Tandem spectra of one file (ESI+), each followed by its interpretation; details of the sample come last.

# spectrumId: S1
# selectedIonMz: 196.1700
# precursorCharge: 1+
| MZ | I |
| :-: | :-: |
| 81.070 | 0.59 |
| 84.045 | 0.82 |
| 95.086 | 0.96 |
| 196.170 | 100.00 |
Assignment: Ion formula C12H22NO+; adduct and structure open. Confidence 1.00. Elutes at 9.8 min. Energy setting: 30.
Annotated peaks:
  196.170 = C12H22NO+ precursor
  95.086 = C7H11+ (C5H11NO lost)
  84.045 = C4H6NO+ (C8H16 lost)
  81.070 = C6H9+ (C6H13NO lost)

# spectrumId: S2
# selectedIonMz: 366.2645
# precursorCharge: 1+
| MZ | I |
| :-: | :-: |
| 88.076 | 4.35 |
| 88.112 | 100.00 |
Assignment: Best ion formula, uncertain: C21H36NO4+. Confidence 0.89. Elutes at 9.9 min. Energy setting: 30.
Annotated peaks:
  88.112 = C5H14N+
  88.076 = C4H10NO+

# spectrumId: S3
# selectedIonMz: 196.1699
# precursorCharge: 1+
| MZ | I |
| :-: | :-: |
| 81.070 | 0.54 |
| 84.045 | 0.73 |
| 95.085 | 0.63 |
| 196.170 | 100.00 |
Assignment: Ion formula C12H22NO+; adduct and structure open. Confidence 1.00. Elutes at 9.9 min. Energy setting: 30.
Annotated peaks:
  196.170 = C12H22NO+ precursor
  95.085 = C7H11+ (C5H11NO lost)
  84.045 = C4H6NO+ (C8H16 lost)
  81.070 = C6H9+ (C6H13NO lost)

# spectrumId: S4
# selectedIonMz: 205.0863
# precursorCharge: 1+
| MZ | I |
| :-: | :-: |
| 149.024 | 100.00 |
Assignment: Ion formula C12H13O3+; adduct and structure open. Confidence 0.96. Elutes at 9.8 min. Energy setting: 30.
Annotated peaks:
  149.024 = C8H5O3+ (C4H8 lost)

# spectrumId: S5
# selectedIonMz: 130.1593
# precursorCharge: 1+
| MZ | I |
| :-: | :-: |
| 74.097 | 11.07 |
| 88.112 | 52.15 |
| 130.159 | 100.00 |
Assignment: Ion formula C8H20N+; adduct and structure open. Confidence 1.00. Elutes at 9.8 min. Energy setting: 30.
Annotated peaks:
  130.159 = C8H20N+ precursor
  88.112 = C5H14N+ (C3H6 lost)
  74.097 = C4H12N+ (C4H8 lost)

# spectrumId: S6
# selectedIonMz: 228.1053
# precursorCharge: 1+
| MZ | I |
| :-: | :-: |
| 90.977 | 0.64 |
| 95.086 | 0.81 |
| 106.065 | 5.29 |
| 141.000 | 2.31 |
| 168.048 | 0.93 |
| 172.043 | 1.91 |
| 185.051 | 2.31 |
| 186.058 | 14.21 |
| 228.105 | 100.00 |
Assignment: Ion C11H18NO2S+; neutral C11H17NO2S, RDBE 4; structure open. Elutes at 9.8 min. Energy setting: 30.
Annotated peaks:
  228.105 = C11H18NO2S+ precursor
  186.058 = C8H12NO2S+ (C3H6 lost)
  185.051 = C8H11NO2S+•
  172.043 = C7H10NO2S+ (C4H8 lost)
  168.048 = C8H10NOS+ (C3H8O lost)
  141.000 = C6H5O2S+ (C5H13N lost)
  106.065 = C7H8N+ (C4H10O2S lost)
  95.086 = C7H11+ (C4H7NO2S lost)

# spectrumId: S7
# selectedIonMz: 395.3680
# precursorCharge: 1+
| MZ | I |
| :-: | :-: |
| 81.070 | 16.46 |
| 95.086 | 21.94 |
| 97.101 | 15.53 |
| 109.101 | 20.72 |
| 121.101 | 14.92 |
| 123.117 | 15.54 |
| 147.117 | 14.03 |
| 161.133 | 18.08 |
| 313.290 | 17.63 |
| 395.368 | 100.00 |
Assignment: Ion formula C29H47+; adduct and structure open. May be an in-source fragment. Confidence 0.99. Elutes at 9.8 min. Energy setting: 30.
Annotated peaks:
  395.368 = C29H47+ precursor
  313.290 = C23H37+ (C6H10 lost)
  161.133 = C12H17+
  147.117 = C11H15+
  123.117 = C9H15+
  121.101 = C9H13+
  109.101 = C8H13+
  97.101 = C7H13+
  95.086 = C7H11+
  81.070 = C6H9+

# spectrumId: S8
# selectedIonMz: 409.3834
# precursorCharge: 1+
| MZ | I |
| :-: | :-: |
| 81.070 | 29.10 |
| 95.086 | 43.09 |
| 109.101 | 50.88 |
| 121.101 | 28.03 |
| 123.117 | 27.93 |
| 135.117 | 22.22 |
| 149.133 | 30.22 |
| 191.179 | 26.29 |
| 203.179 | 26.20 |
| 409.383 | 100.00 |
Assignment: Ion formula C30H49+; adduct and structure open. Confidence 1.00. Elutes at 9.9 min. Energy setting: 30.
Annotated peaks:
  409.383 = C30H49+ precursor
  203.179 = C15H23+
  191.179 = C14H23+
  149.133 = C11H17+
  135.117 = C10H15+
  123.117 = C9H15+
  121.101 = C9H13+
  109.101 = C8H13+
  95.086 = C7H11+
  81.070 = C6H9+

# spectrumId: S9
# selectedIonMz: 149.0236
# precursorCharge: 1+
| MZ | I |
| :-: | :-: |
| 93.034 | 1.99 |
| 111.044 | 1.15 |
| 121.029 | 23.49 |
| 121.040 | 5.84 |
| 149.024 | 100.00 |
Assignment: Ion formula C8H5O3+; adduct and structure open. Confidence 1.00. Elutes at 9.8 min. Energy setting: 30.
Annotated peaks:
  149.024 = C8H5O3+ precursor
  121.029 = C7H5O2+ (CO lost)
  93.034 = C6H5O+ (C2O2 lost)

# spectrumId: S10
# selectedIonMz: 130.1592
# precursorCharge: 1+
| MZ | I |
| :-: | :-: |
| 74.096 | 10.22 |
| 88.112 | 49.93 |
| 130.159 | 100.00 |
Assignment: Ion formula C8H20N+; adduct and structure open. Confidence 1.00. Elutes at 9.9 min. Energy setting: 30.
Annotated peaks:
  130.159 = C8H20N+ precursor
  88.112 = C5H14N+ (C3H6 lost)
  74.096 = C4H12N+ (C4H8 lost)

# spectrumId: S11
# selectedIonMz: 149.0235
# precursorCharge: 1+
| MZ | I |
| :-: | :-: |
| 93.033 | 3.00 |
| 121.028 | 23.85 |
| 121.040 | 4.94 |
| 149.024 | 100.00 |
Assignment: Ion formula C8H5O3+; adduct and structure open. Confidence 1.00. Elutes at 9.9 min. Energy setting: 30.
Annotated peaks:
  149.024 = C8H5O3+ precursor
  121.028 = C7H5O2+ (CO lost)
  93.033 = C6H5O+ (C2O2 lost)

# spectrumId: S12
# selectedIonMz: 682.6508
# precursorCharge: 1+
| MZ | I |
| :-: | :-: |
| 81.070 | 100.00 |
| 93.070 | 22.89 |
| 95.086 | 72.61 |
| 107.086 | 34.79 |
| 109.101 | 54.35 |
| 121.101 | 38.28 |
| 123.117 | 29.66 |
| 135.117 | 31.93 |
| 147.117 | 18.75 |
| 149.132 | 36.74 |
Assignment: Ion C46H84NO2+, likely [M+NH4]+ of C46H80O2; structure open. Confidence 0.81. Elutes at 9.8 min. Energy setting: 30.
Annotated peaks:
  149.132 = C11H17+
  147.117 = C11H15+
  135.117 = C10H15+
  123.117 = C9H15+
  121.101 = C9H13+
  109.101 = C8H13+
  107.086 = C8H11+
  95.086 = C7H11+
  93.070 = C7H9+
  81.070 = C6H9+

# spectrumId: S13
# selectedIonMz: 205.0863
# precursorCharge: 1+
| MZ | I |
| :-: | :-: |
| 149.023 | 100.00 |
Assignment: Ion formula C12H13O3+; adduct and structure open. Confidence 0.96. Elutes at 9.9 min. Energy setting: 30.
Annotated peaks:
  149.023 = C8H5O3+ (C4H8 lost)

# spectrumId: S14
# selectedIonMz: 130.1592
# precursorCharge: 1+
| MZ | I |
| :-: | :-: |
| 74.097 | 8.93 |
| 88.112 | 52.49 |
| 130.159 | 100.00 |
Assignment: Ion formula C8H20N+; adduct and structure open. Confidence 1.00. Elutes at 9.9 min. Energy setting: 30.
Annotated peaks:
  130.159 = C8H20N+ precursor
  88.112 = C5H14N+ (C3H6 lost)
  74.097 = C4H12N+ (C4H8 lost)

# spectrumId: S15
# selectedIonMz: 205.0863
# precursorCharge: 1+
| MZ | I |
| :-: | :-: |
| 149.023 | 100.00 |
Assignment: Ion formula C12H13O3+; adduct and structure open. Confidence 0.96. Elutes at 9.8 min. Energy setting: 30.
Annotated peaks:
  149.023 = C8H5O3+ (C4H8 lost)
Structure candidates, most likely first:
  4-acetyl-2-prop-2-enoxybenzaldehyde, C=CCOc1cc(C(C)=O)ccc1C=O as [M+H]+, p=7%
  Monobutyl phthalate, CCCCOC(=O)c1ccccc1C(=O)O as [M+H-H2O]+, p=4%
  something else, p=89%

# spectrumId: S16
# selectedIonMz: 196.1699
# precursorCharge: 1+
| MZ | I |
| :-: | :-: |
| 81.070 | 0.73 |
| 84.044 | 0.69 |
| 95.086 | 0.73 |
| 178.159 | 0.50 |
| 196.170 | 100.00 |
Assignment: Ion formula C12H22NO+; adduct and structure open. Confidence 0.99. Elutes at 9.9 min. Energy setting: 30.
Annotated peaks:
  196.170 = C12H22NO+ precursor
  178.159 = C12H20N+ (H2O lost)
  95.086 = C7H11+ (C5H11NO lost)
  84.044 = C4H6NO+ (C8H16 lost)
  81.070 = C6H9+ (C6H13NO lost)

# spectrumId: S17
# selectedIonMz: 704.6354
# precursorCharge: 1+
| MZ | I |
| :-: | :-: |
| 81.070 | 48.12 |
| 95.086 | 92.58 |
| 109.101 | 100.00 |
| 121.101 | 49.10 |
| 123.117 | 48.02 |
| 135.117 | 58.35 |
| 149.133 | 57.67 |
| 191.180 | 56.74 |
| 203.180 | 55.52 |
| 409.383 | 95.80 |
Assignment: Ion C48H82NO2+, likely [M+NH4]+ of C48H78O2; structure open. Confidence 0.91. Elutes at 9.9 min. Energy setting: 30.
Annotated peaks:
  409.383 = C30H49+
  203.180 = C15H23+
  191.180 = C14H23+
  149.133 = C11H17+
  135.117 = C10H15+
  123.117 = C9H15+
  121.101 = C9H13+
  109.101 = C8H13+
  95.086 = C7H11+
  81.070 = C6H9+
Structure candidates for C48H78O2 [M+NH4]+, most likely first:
  CCC=CCC=CCC=CCCCCCCCC(=O)OC1CCC23CC24CCC2(C)C(C(C)CCC=C(C)C)CCC2(C)C4CCC3C1(C)C, p=11%
  C=C(C)C1CCC2(C)CCC3(C)C(CCC4C5(C)CCC(OC(=O)CCCCCCCC=CCC=CCC=CCC)C(C)(C)C5CCC43C)C12, p=11%
  CCC=CCC=CCC=CCCCCCCCC(=O)OC1CCC2(C)C3=C(CCC2C1(C)C)C1(C)CCC(C(C)CCC=C(C)C)C1(C)CC3, p=8%
  something else, p=70%

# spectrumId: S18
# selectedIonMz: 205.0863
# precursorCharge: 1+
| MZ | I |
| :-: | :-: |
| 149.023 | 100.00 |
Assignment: Ion formula C12H13O3+; adduct and structure open. Confidence 0.96. Elutes at 9.9 min. Energy setting: 30.
Annotated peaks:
  149.023 = C8H5O3+ (C4H8 lost)

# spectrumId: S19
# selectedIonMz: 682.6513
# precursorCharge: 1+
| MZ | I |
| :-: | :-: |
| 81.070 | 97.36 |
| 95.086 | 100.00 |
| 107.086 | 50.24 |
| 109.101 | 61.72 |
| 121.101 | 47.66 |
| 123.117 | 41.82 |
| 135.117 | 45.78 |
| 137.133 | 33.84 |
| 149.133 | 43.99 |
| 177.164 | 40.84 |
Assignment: Ion C46H84NO2+, likely [M+NH4]+ of C46H80O2; structure open. Confidence 0.81. Elutes at 9.9 min. Energy setting: 30.
Annotated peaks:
  177.164 = C13H21+
  149.133 = C11H17+
  137.133 = C10H17+
  135.117 = C10H15+
  123.117 = C9H15+
  121.101 = C9H13+
  109.101 = C8H13+
  107.086 = C8H11+
  95.086 = C7H11+
  81.070 = C6H9+

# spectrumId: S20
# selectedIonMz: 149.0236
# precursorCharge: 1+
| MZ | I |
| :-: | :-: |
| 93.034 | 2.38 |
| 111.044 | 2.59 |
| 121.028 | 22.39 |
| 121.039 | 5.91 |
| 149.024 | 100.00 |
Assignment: Ion formula C8H5O3+; adduct and structure open. Confidence 1.00. Elutes at 9.9 min. Energy setting: 30.
Annotated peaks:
  149.024 = C8H5O3+ precursor
  121.028 = C7H5O2+ (CO lost)
  93.034 = C6H5O+ (C2O2 lost)

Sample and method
Organism or sample type: Arabidopsis thaliana
Instrument: Thermo Q Exactive HF hybrid Orbitrap
Method: lipidomics, CSH C18, positive mode
Material: plant tissue
Project: Arabidopsis Nit1 knockout metabolomics
